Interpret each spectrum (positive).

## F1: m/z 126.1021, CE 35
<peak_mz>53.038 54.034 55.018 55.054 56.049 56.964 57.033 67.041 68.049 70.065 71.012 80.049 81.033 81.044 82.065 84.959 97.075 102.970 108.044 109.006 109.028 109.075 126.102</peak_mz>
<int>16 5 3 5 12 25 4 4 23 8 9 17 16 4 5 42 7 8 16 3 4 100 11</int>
<assignment>"C4H5+ (loss of C2H7N3)" "C3H4N+ (loss of C3H8N2)" "" "C4H7+ (loss of C2H5N3)" "C3H6N+ (loss of C3H6N2)" "" "" "" "C4H6N+ (loss of C2H6N2)" "C4H8N+ (loss of C2H4N2)" "" "C5H6N+ (loss of CH6N2)" "" "" "C5H8N+ (loss of CH4N2)" "" "C5H9N2+ (loss of CH3N)" "" "" "" "" "C6H9N2+ (loss of NH3)" "C6H12N3+ (precursor)"</assignment>
ID: C6H12N3+; most likely C6H11N3 as [M+H]+. No structure assigned. Eluted at 9.9 min.
Candidates for C6H11N3 [M+H]+, with the chance of each: 1-Methylhistamine, Cn1cnc(CCN)c1 17%; 4-Methylhistamine, Cc1[nH]cnc1CCN 14%; 2-(2-methyl-1H-imidazol-5-yl)ethanamine, Cc1ncc(CCN)[nH]1 10%; not listed 59%

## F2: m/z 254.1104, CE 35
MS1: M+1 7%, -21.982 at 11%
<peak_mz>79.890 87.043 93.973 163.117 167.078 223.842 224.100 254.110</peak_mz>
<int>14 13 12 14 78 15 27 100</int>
<assignment>"" "C4H7O2+ (loss of C5H10N3NaO2)" "" "" "C6H12N2NaO2+ (loss of C3H5NO2)" "" "C8H15N3NaO3+ (loss of CH2O)" "C9H17N3NaO4+ (precursor)"</assignment>
ID: The ion is C9H17N3NaO4+. Eluted at 10.0 min.

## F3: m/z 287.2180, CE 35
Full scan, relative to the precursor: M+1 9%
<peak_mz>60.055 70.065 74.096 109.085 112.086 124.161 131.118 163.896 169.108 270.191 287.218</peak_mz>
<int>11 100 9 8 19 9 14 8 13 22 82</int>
<assignment>"" "C4H8N+" "C4H12N+" "" "C5H10N3+ (loss of C7H17N3O2)" "" "C6H15N2O+ (loss of C6H12N4O)" "" "C7H13N4O+ (loss of C5H14N2O)" "C12H24N5O2+ (loss of NH3)" "C12H27N6O2+ (precursor)"</assignment>
ID: C12H27N6O2+; most likely C12H26N6O2 as [M+H]+. No structure assigned. Class: Carboxylic acids and derivatives. Eluted at 10.0 min.
Candidates for C12H26N6O2 [M+H]+, with the chance of each: CC(C)CNC(=O)CNC(=O)C(N)CCCN=C(N)N (in silico) 19%; not listed 81%

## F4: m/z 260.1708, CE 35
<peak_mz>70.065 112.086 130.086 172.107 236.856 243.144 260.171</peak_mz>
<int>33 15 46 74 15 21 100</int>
<assignment>"C4H8N+ (loss of C6H14N4O3)" "C5H10N3+ (loss of C5H12N2O3)" "C6H12NO2+ (loss of C4H10N4O)" "C7H14N3O2+ (loss of C3H8N2O)" "" "C10H19N4O3+ (loss of NH3)" "C10H22N5O3+ (precursor)"</assignment>
ID: C10H22N5O3+; most likely C10H21N5O3 as [M+H]+. No structure assigned. Class: Carboxylic acids and derivatives. Eluted at 10.1 min.

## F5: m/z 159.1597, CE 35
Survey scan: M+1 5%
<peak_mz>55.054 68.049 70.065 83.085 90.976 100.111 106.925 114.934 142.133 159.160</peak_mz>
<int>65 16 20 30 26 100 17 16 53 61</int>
<assignment>"C4H7+ (loss of C3H12N4)" "C4H6N+ (loss of C3H13N3)" "C4H8N+ (loss of C3H11N3)" "" "" "C6H14N+ (loss of CH5N3)" "" "" "C7H16N3+ (loss of NH3)" "C7H19N4+ (precursor)"</assignment>
ID: C7H19N4+; most likely C7H18N4 as [M+H]+. No structure assigned. Class: Organonitrogen compounds. Eluted at 10.2 min.
Candidates for C7H18N4 [M+H]+, with the chance of each: 2-(6-aminohexyl)guanidine, NCCCCCCN=C(N)N 32%; 2-(5-aminohexyl)guanidine, CC(N)CCCCN=C(N)N 3%; not listed 65%

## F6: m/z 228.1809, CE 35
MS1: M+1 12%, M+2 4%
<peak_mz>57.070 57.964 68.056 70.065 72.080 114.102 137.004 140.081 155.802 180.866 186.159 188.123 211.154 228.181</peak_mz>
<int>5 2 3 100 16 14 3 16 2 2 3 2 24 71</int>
<assignment>"C4H9+ (loss of C6H13N5O)" "" "" "C4H8N+ (loss of C6H14N4O)" "C4H10N+ (loss of C6H12N4O)" "C5H12N3+ (loss of C5H10N2O)" "" "C6H10N3O+ (loss of C4H12N2)" "" "" "" "" "C10H19N4O+ (loss of NH3)" "C10H22N5O+ (precursor)"</assignment>
ID: C10H22N5O+; most likely C10H21N5O as [M+H]+. No structure assigned. Class: Carboxylic acids and derivatives. Eluted at 10.3 min.
Candidates for C10H21N5O [M+H]+, with the chance of each: N=C(N)NCCCCNC(=O)C1CCCN1 (in silico) 16%; not listed 84%

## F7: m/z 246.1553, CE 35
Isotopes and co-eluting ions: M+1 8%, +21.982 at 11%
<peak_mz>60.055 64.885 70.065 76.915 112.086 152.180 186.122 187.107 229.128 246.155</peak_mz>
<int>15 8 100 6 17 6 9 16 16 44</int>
<assignment>"" "" "C4H8N+ (loss of C5H12N4O3)" "" "C5H10N3+ (loss of C4H10N2O3)" "" "C8H16N3O2+ (loss of CH4N2O)" "C8H15N2O3+ (loss of CH5N3)" "C9H17N4O3+ (loss of NH3)" "C9H20N5O3+ (precursor)"</assignment>
ID: C9H20N5O3+; most likely C9H19N5O3 as [M+H]+. No structure assigned. Class: Carboxylic acids and derivatives. Eluted at 10.5 min.
Candidates for C9H19N5O3 [M+H]+, with the chance of each: Arginylalanine, CC(NC(=O)C(N)CCCNC(=N)N)C(=O)O 10%; not listed 90%

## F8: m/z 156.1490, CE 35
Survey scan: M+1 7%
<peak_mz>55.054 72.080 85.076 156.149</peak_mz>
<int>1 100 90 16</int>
<assignment>"" "C4H10N+ (loss of C4H8N2)" "C4H9N2+ (loss of C4H9N)" "C8H18N3+ (precursor)"</assignment>
ID: C8H18N3+; most likely C8H17N3 as [M+H]+. No structure assigned. Eluted at 10.5 min.

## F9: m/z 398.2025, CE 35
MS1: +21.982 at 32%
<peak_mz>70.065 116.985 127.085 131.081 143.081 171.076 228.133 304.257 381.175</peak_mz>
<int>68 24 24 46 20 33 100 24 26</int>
<assignment>"C4H8N+" "" "C6H11N2O+" "C5H11N2O2+" "C6H11N2O2+" "C7H11N2O3+" "C10H18N3O3+ (loss of C7H10N2O3)" "" "C17H25N4O6+ (loss of NH3)"</assignment>
ID: C17H28N5O6+; most likely C17H27N5O6 as [M+H]+. No structure assigned. Class: Carboxylic acids and derivatives. Eluted at 10.7 min.

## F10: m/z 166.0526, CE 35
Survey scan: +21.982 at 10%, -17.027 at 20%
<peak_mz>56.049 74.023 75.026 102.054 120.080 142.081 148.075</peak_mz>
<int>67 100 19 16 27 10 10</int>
<assignment>"C3H6N+ (loss of C2H6O3S)" "C2H4NO2+ (loss of C3H8OS)" "" "C4H8NO2+ (*CCC(N)C(=O)O)" "" "" ""</assignment>
ID: Putatively Methionine sulfoxide (C5H11NO3S, [M+H]+): CS(=O)CCC(N)C(=O)O A positional isomer or stereoisomer could give the same spectrum. Belongs to Organic acids and derivatives / Carboxylic acids and derivatives. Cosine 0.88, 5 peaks. Eluted at 10.7 min.

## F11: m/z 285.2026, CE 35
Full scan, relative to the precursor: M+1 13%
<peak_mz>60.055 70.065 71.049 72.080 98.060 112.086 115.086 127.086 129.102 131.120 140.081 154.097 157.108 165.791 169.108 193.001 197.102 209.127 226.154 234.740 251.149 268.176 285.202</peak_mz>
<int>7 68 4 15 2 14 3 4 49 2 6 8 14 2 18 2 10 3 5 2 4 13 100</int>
<assignment>"" "C4H8N+" "C4H7O+" "C4H10N+" "" "C5H10N3+ (loss of C7H15N3O2)" "C5H11N2O+ (loss of C7H14N4O)" "C6H11N2O+ (loss of C6H14N4O)" "C6H13N2O+ (loss of C6H12N4O)" "" "C6H10N3O+ (loss of C6H15N3O)" "C7H12N3O+ (loss of C5H13N3O)" "C6H13N4O+ (loss of C6H12N2O)" "" "C7H13N4O+ (loss of C5H12N2O)" "" "C8H13N4O2+ (loss of C4H12N2)" "" "C11H20N3O2+ (loss of CH5N3)" "" "" "C12H22N5O2+ (loss of NH3)" "C12H25N6O2+ (precursor)"</assignment>
ID: C12H25N6O2+; most likely C12H24N6O2 as [M+H]+. No structure assigned. Class: Carboxylic acids and derivatives. Eluted at 10.7 min.
Candidates for C12H24N6O2 [M+H]+, with the chance of each: NC(N)=NCCCC(N)C(=O)NCC(=O)N1CCCC1 (in silico) 22%; not listed 78%

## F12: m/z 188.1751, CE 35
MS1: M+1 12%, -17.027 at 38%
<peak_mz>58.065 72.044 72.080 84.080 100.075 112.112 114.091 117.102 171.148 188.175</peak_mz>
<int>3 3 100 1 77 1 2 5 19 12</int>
<assignment>"C3H8N+ (loss of C6H14N2O)" "C3H6NO+ (loss of C6H16N2)" "C4H10N+ (*CCCCN)" "C5H10N+ (loss of C4H12N2O)" "C5H10NO+ (*CCCNC(C)=O)" "C7H14N+ (loss of C2H8N2O)" "C6H12NO+ (loss of C3H10N2)" "C5H13N2O+ (*NCCCNC(C)=O)" "C9H19N2O+ (loss of NH3)" "C9H22N3O+ (precursor)"</assignment>
ID: Putatively N1-Acetylspermidine (C9H21N3O, [M+H]+): C(CN)CCNCCCNC(C)=O. (Carboximidic acids and derivatives). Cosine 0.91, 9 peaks. Eluted at 10.8 min.

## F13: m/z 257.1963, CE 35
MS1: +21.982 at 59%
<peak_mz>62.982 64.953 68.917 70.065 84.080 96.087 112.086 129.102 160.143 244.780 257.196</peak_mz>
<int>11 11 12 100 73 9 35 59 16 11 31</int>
<assignment>"" "" "" "C4H8N+ (loss of C8H17N3O2)" "C5H10N+ (loss of C7H15N3O2)" "" "C5H10N3+ (loss of C7H15NO2)" "C6H13N2O+ (loss of C6H12N2O)" "C7H18N3O+ (loss of C5H7NO)" "" "C12H25N4O2+ (precursor)"</assignment>
ID: The ion is C12H25N4O2+. Class: Carboxylic acids and derivatives. Eluted at 10.9 min.

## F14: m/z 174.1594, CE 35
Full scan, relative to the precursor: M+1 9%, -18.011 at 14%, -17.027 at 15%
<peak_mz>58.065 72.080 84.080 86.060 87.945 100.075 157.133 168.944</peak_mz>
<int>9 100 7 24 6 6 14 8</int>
<assignment>"C3H8N+ (loss of C5H12N2O)" "C4H10N+ (loss of C4H10N2O)" "C5H10N+ (loss of C3H10N2O)" "C4H8NO+ (loss of C4H12N2)" "" "C5H10NO+ (loss of C3H10N2)" "C8H17N2O+ (loss of NH3)" ""</assignment>
ID: C8H20N3O+; most likely C8H19N3O as [M+H]+. No structure assigned. Class: Carboxylic acids and derivatives. Eluted at 11.1 min.
Candidates for C8H19N3O [M+H]+, with the chance of each: N-[3-(4-aminobutylamino)propyl]formamide, NCCCCNCCCNC=O (in silico) 9%; NCCCCN(C=O)CCCN (in silico) 6%; NCCCNCCCCNC=O (in silico) 3%; not listed 82%

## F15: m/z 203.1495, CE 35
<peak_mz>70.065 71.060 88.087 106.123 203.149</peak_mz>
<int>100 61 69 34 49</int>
<assignment>"C4H8N+ (loss of C4H11N3O2)" "C3H7N2+ (loss of C5H12N2O2)" "C3H10N3+ (loss of C5H9NO2)" "" "C8H19N4O2+ (precursor)"</assignment>
ID: C8H19N4O2+; most likely C8H18N4O2 as [M+H]+. No structure assigned. Class: Carboxylic acids and derivatives. Eluted at 11.1 min.
Candidates for C8H18N4O2 [M+H]+, with the chance of each: Symmetric dimethylarginine, CN=C(NC)NCCCC(N)C(=O)O 17%; C[N+](C)=C(N)NCCCC(N)C(=O)[O-] 3%; not listed 80%

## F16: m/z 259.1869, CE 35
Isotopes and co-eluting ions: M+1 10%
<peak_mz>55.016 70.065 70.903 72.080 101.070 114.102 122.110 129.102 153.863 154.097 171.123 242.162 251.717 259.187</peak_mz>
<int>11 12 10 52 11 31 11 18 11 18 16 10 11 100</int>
<assignment>"" "C4H8N+ (loss of C6H15N5O2)" "" "C4H10N+ (loss of C6H13N5O2)" "C4H9N2O+ (loss of C6H14N4O)" "C5H12N3+ (loss of C5H11N3O2)" "" "C6H13N2O+ (loss of C4H10N4O)" "" "C7H12N3O+ (loss of C3H11N3O)" "C7H15N4O+ (loss of C3H8N2O)" "" "" "C10H23N6O2+ (precursor)"</assignment>
ID: C10H23N6O2+; most likely C10H22N6O2 as [M+H]+. No structure assigned. Class: Carboxylic acids and derivatives. Eluted at 11.2 min.
Candidates for C10H22N6O2 [M+H]+, with the chance of each: CC(N)C(=O)NCC(=O)NCCCCN=C(N)N (in silico) 19%; not listed 81%

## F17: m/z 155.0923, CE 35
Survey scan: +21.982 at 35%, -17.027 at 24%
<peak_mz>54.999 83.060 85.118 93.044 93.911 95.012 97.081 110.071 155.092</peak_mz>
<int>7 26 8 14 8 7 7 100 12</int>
<assignment>"" "C4H7N2+ (loss of C2H4N2O)" "" "C5H5N2+ (loss of CH6N2O)" "" "" "" "C5H8N3+ (loss of CH3NO)" "C6H11N4O+ (precursor)"</assignment>
ID: C6H11N4O+; most likely C6H10N4O as [M+H]+. No structure assigned. Class: Carboxylic acids and derivatives. Eluted at 11.3 min.
Candidates for C6H10N4O [M+H]+, with the chance of each: 2-amino-3-(1H-imidazol-5-yl)propanimidic acid, N=C(O)C(N)Cc1cnc[nH]1 45%; not listed 55%

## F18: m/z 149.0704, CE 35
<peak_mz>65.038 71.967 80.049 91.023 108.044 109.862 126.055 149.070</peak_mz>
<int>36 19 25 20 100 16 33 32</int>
<assignment>"C5H5+ (loss of C3H4N2O)" "" "C5H6N+ (loss of C3H3NO)" "" "C6H6NO+ (loss of C2H3N)" "" "" "C8H9N2O+ (precursor)"</assignment>
ID: The ion is C8H9N2O+. Eluted at 11.6 min.

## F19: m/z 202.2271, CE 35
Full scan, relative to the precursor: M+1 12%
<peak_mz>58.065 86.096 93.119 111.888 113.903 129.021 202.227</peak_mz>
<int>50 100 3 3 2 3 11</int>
<assignment>"C3H8N+ (loss of C8H20N2)" "C5H12N+ (loss of C6H16N2)" "" "" "" "" "C11H28N3+ (precursor)"</assignment>
ID: The ion is C11H28N3+. Eluted at 11.8 min.
Candidates for C11H27N3 [M+H]+, with the chance of each: 2,6,10-Trimethyl-2,6,10-triazaundecane, CN(C)CCCN(C)CCCN(C)C 46%; N-ethyl-n-[3-(propylamino)propyl]propane-1,3-diamine, CCCNCCCNCCCNCC 3%; not listed 51%

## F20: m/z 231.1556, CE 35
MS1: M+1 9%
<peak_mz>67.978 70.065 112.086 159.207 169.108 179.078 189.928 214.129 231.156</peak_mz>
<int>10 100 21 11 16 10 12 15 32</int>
<assignment>"" "C4H8N+ (loss of C4H11N5O2)" "C5H10N3+ (loss of C3H9N3O2)" "" "C7H13N4O+ (loss of CH6N2O)" "" "" "C8H16N5O2+ (loss of NH3)" "C8H19N6O2+ (precursor)"</assignment>
ID: Ion formula probably C8H19N6O2+. Eluted at 12.1 min.

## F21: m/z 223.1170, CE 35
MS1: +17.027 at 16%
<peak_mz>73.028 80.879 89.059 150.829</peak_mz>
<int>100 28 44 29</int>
<assignment>"C3H5O2+ (loss of C6H14O4)" "" "C4H9O2+ (loss of C5H10O4)" ""</assignment>
ID: The ion is C9H19O6+. Eluted at 14.8 min.

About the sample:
Species: Homo sapiens
Mass spectrometer: Obitrap ID-X Tribrid
Study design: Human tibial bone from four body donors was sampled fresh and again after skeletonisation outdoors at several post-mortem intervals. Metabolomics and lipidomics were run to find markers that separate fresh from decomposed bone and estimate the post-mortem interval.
Sample metadata: method: HILIC, positive ESI, metabolomics; time: 2-10 days (fresh, pre-placement); decomposition stage: Fresh; clinical group: deceased body donor; material: tibial bone
Study: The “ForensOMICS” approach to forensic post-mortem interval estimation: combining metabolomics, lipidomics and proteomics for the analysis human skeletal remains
